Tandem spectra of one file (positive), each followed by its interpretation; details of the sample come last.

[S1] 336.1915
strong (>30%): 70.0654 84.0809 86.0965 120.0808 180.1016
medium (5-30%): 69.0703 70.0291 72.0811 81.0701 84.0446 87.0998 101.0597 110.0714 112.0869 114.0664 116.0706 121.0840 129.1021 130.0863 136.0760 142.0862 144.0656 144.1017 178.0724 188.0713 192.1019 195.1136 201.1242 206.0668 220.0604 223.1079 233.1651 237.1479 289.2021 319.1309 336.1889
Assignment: C17H26N3O4+; most likely C17H25N3O4 as [M+H]+. No structure assigned. (p = 0.93). RT 109 s.
Peaks: 69.0703 = C5H9+ | 70.0291 = C3H4NO+ | 70.0654 = C4H8N+ | 72.0811 = C4H10N+ | 81.0701 = C6H9+ | 84.0446 = C4H6NO+ | 84.0809 = C5H10N+ | 86.0965 = C5H12N+ | 101.0597 = C5H9O2+ | 110.0714 = C5H8N3+ | 112.0869 = C5H10N3+ | 114.0664 = C4H8N3O+ | 116.0706 = C5H10NO2+ | 120.0808 = C8H10N+ | 129.1021 = C6H13N2O+ | 130.0863 = C6H12NO2+ | 136.0760 = C8H10NO+ | 142.0862 = C7H12NO2+ | 144.0656 = C6H10NO3+ | 144.1017 = C7H14NO2+ | 180.1016 = C10H14NO2+ | 188.0713 = C11H10NO2+ | 192.1019 = C11H14NO2+ | 195.1136 = C10H15N2O2+ | 201.1242 = C9H17N2O3+ | 220.0604 = C11H10NO4+ | 223.1079 = C11H15N2O3+ | 233.1651 = C14H21N2O+ | 237.1479 = C14H21O3+ (loss of C3H5N3O) | 336.1889 = C17H26N3O4+ precursor
Possible structures for C17H25N3O4 [M+H]+ (probability): 0.11 Gly-Leu-Phe, CC(C)CC(NC(=O)CN)C(=O)NC(Cc1ccccc1)C(=O)O | 0.05 Leu-Gly-Phe, CC(C)CC(N)C(=O)NCC(=O)NC(Cc1ccccc1)C(=O)O | 0.84 none of these

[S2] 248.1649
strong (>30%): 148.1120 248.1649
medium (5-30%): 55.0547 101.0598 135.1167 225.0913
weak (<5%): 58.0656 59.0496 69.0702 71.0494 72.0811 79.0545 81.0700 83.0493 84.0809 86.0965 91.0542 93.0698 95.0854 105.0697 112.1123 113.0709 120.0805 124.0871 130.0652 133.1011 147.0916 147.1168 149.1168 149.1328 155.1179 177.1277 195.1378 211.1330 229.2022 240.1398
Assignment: The ion is C15H22NO2+. (p = 0.99). RT 117 s.
Peaks: 55.0547 = C4H7+ | 58.0656 = C3H8N+ | 59.0496 = C3H7O+ | 69.0702 = C5H9+ | 71.0494 = C4H7O+ | 72.0811 = C4H10N+ | 79.0545 = C6H7+ | 81.0700 = C6H9+ | 83.0493 = C5H7O+ | 84.0809 = C5H10N+ | 86.0965 = C5H12N+ | 91.0542 = C7H7+ | 93.0698 = C7H9+ | 95.0854 = C7H11+ | 101.0598 = C5H9O2+ | 105.0697 = C8H9+ | 112.1123 = C7H14N+ | 120.0805 = C8H10N+ | 130.0652 = C9H8N+ | 135.1167 = C10H15+ | 148.1120 = C10H14N+ | 149.1328 = C11H17+ (loss of C4H5NO2) | 177.1277 = C12H17O+ (loss of C3H5NO) | 195.1378 = C12H19O2+ (loss of C3H3N) | 248.1649 = C15H22NO2+ precursor

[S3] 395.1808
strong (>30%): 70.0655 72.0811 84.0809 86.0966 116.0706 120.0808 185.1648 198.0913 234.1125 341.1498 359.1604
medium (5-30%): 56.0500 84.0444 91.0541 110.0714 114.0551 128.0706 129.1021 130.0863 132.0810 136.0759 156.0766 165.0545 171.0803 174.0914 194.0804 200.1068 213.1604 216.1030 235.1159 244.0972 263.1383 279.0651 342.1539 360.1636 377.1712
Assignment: C19H27N2O7+; most likely C19H26N2O7 as [M+H]+. No structure assigned. (p = 0.90). RT 119 s.
Peaks: 56.0500 = C3H6N+ | 70.0655 = C4H8N+ | 72.0811 = C4H10N+ | 84.0444 = C4H6NO+ | 84.0809 = C5H10N+ | 86.0966 = C5H12N+ | 91.0541 = C7H7+ | 114.0551 = C5H8NO2+ | 116.0706 = C5H10NO2+ | 120.0808 = C8H10N+ | 128.0706 = C6H10NO2+ | 129.1021 = C6H13N2O+ | 130.0863 = C6H12NO2+ | 132.0810 = C9H10N+ | 136.0759 = C8H10NO+ | 165.0545 = C9H9O3+ | 171.0803 = C12H11O+ | 174.0914 = C11H12NO+ | 185.1648 = C10H21N2O+ | 194.0804 = C10H12NO3+ | 198.0913 = C13H12NO+ | 200.1068 = C13H14NO+ | 213.1604 = C11H21N2O2+ | 216.1030 = C13H14NO2+ | 234.1125 = C13H16NO3+ | 244.0972 = C14H14NO3+ | 263.1383 = C14H19N2O3+ | 341.1498 = C19H21N2O4+ (loss of 3 H2O) | 359.1604 = C19H23N2O5+ (loss of 2 H2O) | 377.1712 = C19H25N2O6+ (loss of H2O)

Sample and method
Species: Mus musculus
MS platform: Q Exactive
Study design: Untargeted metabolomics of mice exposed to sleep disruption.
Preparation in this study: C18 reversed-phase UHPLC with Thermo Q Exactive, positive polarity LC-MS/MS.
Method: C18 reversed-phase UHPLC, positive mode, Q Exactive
Treatment: sleep disruption (group not specified)
Strain: C57BL/6N
Study: ONR MouseStudy
